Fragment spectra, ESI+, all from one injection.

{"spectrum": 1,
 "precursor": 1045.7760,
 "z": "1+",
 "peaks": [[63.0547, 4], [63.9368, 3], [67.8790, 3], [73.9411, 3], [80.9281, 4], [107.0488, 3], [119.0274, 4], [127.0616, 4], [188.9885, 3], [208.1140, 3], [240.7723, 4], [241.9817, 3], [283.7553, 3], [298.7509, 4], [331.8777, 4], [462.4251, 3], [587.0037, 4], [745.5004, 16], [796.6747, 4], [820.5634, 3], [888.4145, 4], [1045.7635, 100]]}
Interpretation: Not annotated. It comes off at 12.7 min.

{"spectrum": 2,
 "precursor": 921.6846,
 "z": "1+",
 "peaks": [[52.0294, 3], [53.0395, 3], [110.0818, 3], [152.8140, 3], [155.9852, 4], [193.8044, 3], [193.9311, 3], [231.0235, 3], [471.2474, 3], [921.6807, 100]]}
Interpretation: Unassigned. It comes off at 12.4 min.

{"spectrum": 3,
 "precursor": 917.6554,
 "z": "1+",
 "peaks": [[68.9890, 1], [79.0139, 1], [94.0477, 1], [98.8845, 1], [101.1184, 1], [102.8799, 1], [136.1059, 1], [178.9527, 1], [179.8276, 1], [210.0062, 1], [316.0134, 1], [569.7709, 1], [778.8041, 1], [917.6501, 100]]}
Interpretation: Unassigned. It comes off at 12.4 min.

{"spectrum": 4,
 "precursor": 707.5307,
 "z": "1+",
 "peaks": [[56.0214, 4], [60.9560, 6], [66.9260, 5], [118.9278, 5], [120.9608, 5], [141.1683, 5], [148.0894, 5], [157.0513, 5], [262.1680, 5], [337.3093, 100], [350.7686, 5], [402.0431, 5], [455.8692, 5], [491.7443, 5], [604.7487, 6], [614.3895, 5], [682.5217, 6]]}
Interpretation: Unknown. It comes off at 11.2 min.

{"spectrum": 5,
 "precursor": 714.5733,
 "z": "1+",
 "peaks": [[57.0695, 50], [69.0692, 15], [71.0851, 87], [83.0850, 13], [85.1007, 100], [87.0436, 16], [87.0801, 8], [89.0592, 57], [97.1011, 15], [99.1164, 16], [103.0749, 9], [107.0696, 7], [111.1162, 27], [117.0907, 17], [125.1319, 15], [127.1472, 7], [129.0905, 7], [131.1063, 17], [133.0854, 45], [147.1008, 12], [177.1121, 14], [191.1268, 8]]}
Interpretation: Ion C37H80NO11+, likely [M+NH4]+ of C37H76O11; structure open. Likely class: Organooxygen compounds. It comes off at 10.7 min.
Peak formulas, by exact mass: 191.1268 C9H19O4+ | 147.1008 C7H15O3+ | 131.1063 C7H15O2+ | 129.0905 C7H13O2+ | 127.1472 C9H19+ | 125.1319 C9H17+ | 117.0907 C6H13O2+ | 111.1162 C8H15+ | 107.0696 C4H11O3+ | 103.0749 C5H11O2+ | 99.1164 C7H15+ | 97.1011 C7H13+ | 87.0801 C5H11O+ | 87.0436 C4H7O2+ | 85.1007 C6H13+ | 83.0850 C6H11+ | 71.0851 C5H11+ | 69.0692 C5H9+ | 57.0695 C4H9+

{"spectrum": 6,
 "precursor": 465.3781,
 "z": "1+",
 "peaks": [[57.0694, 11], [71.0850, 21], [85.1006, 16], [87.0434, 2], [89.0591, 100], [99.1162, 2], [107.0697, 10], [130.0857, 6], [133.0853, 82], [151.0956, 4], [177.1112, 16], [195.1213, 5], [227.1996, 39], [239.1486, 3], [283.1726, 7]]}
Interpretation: Ion C25H53O7+, likely [M+H]+ of C25H52O7; structure open. It comes off at 10.3 min.
Peak formulas, by exact mass: 227.1996 C14H27O2+ | 195.1213 C8H19O5+ | 107.0697 C4H11O3+ | 85.1006 C6H13+ | 71.0850 C5H11+ | 57.0694 C4H9+
Structure candidates for C25H52O7 [M+H]+, most likely first: 0.18 CCCCCCCCCCCCCOCCOCCOCCOCCOCCOCCO | 0.09 CCCCCCCCCCCC(C)OCCOCCOCCOCCOCCOCCO (in silico) | 0.73 something else

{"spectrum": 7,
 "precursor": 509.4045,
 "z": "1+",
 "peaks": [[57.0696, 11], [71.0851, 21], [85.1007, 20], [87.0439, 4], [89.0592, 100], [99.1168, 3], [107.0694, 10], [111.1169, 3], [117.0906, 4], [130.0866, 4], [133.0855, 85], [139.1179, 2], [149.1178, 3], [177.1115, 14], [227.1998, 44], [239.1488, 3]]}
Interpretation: The ion is C27H57O8+. Likely class: Organooxygen compounds. It comes off at 10.2 min.
Peak formulas, by exact mass: 227.1998 C14H27O2+ | 107.0694 C4H11O3+ | 85.1007 C6H13+ | 71.0851 C5H11+ | 57.0696 C4H9+

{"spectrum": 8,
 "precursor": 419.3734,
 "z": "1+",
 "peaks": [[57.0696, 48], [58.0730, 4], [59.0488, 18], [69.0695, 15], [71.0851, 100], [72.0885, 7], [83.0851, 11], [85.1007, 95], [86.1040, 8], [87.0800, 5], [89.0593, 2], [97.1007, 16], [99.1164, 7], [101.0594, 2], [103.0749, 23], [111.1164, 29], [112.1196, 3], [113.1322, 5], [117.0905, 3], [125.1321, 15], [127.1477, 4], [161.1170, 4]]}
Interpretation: Ion C24H51O5+, likely [M+H]+ of C24H50O5; structure open. Likely class: Organooxygen compounds. It comes off at 10.8 min.
Peak formulas, by exact mass: 125.1321 C9H17+ | 113.1322 C8H17+ | 111.1164 C8H15+ | 103.0749 C5H11O2+ | 99.1164 C7H15+ | 97.1007 C7H13+ | 87.0800 C5H11O+ | 85.1007 C6H13+ | 83.0851 C6H11+ | 71.0851 C5H11+ | 69.0695 C5H9+ | 59.0488 C3H7O+ | 57.0696 C4H9+
Structure candidates for C24H50O5 [M+H]+, most likely first: 0.09 CCCCCCCCCCCCOCC(C)OCC(C)OCC(C)OCC(C)O | 0.03 CCCCCCCCCCCCCOCC(C)OCC(C)OCC(C)OCCO (in silico) | 0.88 something else

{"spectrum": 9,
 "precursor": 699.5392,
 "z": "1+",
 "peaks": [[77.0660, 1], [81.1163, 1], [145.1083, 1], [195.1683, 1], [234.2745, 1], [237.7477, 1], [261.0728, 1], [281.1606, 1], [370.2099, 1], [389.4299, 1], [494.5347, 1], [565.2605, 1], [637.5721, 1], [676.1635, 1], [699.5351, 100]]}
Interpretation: Unknown. It comes off at 12.7 min.

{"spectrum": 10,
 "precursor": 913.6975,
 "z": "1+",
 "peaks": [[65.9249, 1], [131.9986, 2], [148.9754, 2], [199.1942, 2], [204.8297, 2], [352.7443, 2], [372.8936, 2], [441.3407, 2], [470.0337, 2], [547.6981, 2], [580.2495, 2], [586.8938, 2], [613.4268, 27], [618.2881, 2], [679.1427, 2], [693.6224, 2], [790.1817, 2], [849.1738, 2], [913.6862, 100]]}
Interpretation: Not annotated. It comes off at 12.8 min.

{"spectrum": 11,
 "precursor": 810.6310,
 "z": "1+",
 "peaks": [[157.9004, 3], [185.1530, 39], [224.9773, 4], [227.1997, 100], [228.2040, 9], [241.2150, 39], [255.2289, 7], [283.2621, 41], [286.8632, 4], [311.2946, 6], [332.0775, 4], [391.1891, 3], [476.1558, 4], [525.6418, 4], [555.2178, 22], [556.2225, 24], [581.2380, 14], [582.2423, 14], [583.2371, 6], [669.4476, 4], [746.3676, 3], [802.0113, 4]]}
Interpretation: Unknown. It comes off at 12.2 min.

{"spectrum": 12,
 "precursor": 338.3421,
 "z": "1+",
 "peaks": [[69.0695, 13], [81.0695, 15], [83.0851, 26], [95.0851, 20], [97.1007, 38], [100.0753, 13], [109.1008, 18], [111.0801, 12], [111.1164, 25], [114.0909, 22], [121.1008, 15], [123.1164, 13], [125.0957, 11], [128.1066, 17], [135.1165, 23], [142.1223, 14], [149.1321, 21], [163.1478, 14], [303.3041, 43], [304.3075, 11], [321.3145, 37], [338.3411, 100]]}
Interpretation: C22H43NO, seen as [M+H]+: FA 22:1 amide. It comes off at 11.5 min.
Peak formulas, by exact mass: 338.3411 C22H44NO+ (precursor) | 321.3145 C22H41O+ (loss of NH3) | 303.3041 C22H39+ (loss of H2O + NH3) | 163.1478 C12H19+ | 149.1321 C11H17+ | 142.1223 C8H16NO+ | 135.1165 C10H15+ | 128.1066 C7H14NO+ | 125.0957 C8H13O+ | 123.1164 C9H15+ | 121.1008 C9H13+ | 114.0909 C6H12NO+ | 111.1164 C8H15+ | 111.0801 C7H11O+ | 109.1008 C8H13+ | 100.0753 C5H10NO+ | 97.1007 C7H13+ | 95.0851 C7H11+ | 83.0851 C6H11+ | 81.0695 C6H9+ | 69.0695 C5H9+

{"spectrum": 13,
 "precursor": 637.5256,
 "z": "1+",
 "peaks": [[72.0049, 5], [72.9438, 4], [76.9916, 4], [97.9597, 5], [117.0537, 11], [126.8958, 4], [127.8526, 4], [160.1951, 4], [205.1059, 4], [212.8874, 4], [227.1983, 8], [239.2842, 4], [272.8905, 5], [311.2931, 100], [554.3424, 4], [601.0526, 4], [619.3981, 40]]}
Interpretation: Unknown. It comes off at 11.3 min.

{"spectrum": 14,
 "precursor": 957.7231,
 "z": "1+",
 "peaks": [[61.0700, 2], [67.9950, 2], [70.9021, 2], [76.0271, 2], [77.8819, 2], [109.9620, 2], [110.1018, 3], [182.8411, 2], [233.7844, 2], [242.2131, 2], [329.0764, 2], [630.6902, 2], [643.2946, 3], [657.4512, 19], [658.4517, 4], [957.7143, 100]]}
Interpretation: No confident match or formula. It comes off at 12.7 min.

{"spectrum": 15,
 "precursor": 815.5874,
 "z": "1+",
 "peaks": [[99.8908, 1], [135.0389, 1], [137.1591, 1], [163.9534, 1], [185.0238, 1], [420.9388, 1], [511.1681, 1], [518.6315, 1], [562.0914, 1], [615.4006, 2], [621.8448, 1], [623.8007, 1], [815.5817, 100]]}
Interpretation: No annotation. It comes off at 12.2 min.

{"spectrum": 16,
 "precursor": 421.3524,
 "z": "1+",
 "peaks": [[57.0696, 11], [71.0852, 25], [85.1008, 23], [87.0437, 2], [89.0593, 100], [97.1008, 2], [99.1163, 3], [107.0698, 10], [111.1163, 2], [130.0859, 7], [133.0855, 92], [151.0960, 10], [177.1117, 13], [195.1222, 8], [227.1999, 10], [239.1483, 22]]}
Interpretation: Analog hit: Laureth-5 | CCCCCCCCCCCCOCCOCCOCCOCCOCCO | [M+H]+ | delta +14.0157 | +CH2. Ion C23H49O6+, neutral C23H48O6. Reads as one more CH2 (methylated form or homolog). The formula is firmer than the structure. It comes off at 10.2 min.
Peak formulas, by exact mass: 239.1483 C10H23O6+ | 195.1222 C8H19O5+ | 151.0960 C6H15O4+ | 111.1163 C8H15+ | 99.1163 C7H15+ | 97.1008 C7H13+ | 87.0437 C4H7O2+ | 85.1008 C6H13+ | 71.0852 C5H11+ | 57.0696 C4H9+

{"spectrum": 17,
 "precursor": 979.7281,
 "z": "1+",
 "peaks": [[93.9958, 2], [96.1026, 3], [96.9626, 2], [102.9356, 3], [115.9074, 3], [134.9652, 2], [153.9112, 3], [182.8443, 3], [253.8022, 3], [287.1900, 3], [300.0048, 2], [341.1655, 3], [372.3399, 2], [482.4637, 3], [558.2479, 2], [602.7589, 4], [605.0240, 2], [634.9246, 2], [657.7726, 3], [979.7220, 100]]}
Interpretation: Unknown. It comes off at 12.7 min.

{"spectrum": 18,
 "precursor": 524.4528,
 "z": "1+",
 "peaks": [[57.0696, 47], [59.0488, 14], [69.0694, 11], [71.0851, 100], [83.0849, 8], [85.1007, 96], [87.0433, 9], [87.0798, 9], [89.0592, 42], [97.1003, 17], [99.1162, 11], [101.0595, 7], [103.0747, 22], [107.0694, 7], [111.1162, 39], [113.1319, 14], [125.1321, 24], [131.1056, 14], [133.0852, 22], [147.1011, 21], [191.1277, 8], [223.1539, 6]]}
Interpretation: Ion C28H62NO7+, likely [M+NH4]+ of C28H58O7; structure open. It comes off at 10.8 min.
Peak formulas, by exact mass: 223.1539 C10H23O5+ | 191.1277 C9H19O4+ | 147.1011 C7H15O3+ | 131.1056 C7H15O2+ | 125.1321 C9H17+ | 113.1319 C8H17+ | 111.1162 C8H15+ | 107.0694 C4H11O3+ | 103.0747 C5H11O2+ | 101.0595 C5H9O2+ | 99.1162 C7H15+ | 97.1003 C7H13+ | 87.0798 C5H11O+ | 87.0433 C4H7O2+ | 85.1007 C6H13+ | 83.0849 C6H11+ | 71.0851 C5H11+ | 69.0694 C5H9+ | 59.0488 C3H7O+ | 57.0696 C4H9+
Structure candidates for C28H58O7 [M+NH4]+, most likely first: 0.21 CCCCCCCCCCCCCOCC(C)OCC(C)OCC(C)OCCOCCOCCO | 0.79 something else

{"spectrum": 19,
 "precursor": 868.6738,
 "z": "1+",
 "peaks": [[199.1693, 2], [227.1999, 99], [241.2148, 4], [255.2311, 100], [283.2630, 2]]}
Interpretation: Ion C46H94NO13+, likely [M+NH4]+ of C46H90O13; structure open. Likely class: Glycerolipids. It comes off at 12.5 min.
Peak formulas, by exact mass: 255.2311 C16H31O2+ | 227.1999 C14H27O2+
Structure candidates for C46H90O13 [M+NH4]+, most likely first: 0.22 CCCCCCCCCCCCCC(=O)OCCOCCOCCOCCOCCOCCOCCOCCOCCOCCOC(=O)CCCCCCCCCCC (in silico) | 0.78 something else

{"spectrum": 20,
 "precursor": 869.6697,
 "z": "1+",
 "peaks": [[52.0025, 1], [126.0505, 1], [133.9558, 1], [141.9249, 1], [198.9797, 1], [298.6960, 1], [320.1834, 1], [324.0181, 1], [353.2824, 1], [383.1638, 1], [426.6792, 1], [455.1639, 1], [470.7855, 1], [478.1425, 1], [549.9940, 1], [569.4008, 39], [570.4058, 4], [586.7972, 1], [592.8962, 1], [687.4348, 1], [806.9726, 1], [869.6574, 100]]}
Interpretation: No annotation. It comes off at 12.8 min.

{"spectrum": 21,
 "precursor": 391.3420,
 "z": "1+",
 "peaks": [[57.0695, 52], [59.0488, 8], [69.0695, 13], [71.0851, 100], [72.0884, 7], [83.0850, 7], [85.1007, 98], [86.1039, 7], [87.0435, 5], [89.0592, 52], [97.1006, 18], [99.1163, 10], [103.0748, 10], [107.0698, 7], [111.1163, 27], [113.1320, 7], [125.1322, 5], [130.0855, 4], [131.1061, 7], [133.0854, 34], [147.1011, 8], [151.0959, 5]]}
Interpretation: Ion C22H47O5+, likely [M+H]+ of C22H46O5; structure open. It comes off at 10.4 min.
Peak formulas, by exact mass: 151.0959 C6H15O4+ | 147.1011 C7H15O3+ | 131.1061 C7H15O2+ | 125.1322 C9H17+ | 113.1320 C8H17+ | 111.1163 C8H15+ | 107.0698 C4H11O3+ | 103.0748 C5H11O2+ | 99.1163 C7H15+ | 97.1006 C7H13+ | 87.0435 C4H7O2+ | 85.1007 C6H13+ | 83.0850 C6H11+ | 71.0851 C5H11+ | 69.0695 C5H9+ | 59.0488 C3H7O+ | 57.0695 C4H9+
Structure candidates for C22H46O5 [M+H]+, most likely first: 0.16 2-[2-[2-(2-tetradecoxyethoxy)ethoxy]ethoxy]ethanol, CCCCCCCCCCCCCCOCCOCCOCCOCCO | 0.03 CCCCCCCCCCCCCOCC(C)OCCOCCOCCO (in silico) | 0.81 something else

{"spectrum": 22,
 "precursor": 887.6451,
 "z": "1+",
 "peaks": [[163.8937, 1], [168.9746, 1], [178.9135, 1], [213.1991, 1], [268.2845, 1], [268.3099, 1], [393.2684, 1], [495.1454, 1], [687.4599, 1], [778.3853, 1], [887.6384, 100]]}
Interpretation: Unassigned. It comes off at 12.9 min.

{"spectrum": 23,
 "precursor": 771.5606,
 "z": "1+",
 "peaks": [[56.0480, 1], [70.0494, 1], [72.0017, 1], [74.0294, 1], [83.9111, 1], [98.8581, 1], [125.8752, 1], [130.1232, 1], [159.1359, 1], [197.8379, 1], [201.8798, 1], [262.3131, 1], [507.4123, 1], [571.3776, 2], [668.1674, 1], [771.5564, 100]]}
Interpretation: Unassigned. It comes off at 12.2 min.

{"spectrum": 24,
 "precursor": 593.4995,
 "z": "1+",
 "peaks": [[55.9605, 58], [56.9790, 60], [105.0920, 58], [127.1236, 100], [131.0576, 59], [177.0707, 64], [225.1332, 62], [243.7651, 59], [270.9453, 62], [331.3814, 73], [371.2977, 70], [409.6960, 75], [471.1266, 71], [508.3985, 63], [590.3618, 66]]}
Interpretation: Unassigned. It comes off at 11.4 min.

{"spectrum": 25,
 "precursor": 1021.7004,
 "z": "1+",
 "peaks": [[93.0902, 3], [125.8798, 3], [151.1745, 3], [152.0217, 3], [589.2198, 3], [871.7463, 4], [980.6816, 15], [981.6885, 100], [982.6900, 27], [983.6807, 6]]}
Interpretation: No annotation. It comes off at 11.7 min.

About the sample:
Source given for the study: environmental samples
MS platform: LTQ Orbitrap Elite
Material: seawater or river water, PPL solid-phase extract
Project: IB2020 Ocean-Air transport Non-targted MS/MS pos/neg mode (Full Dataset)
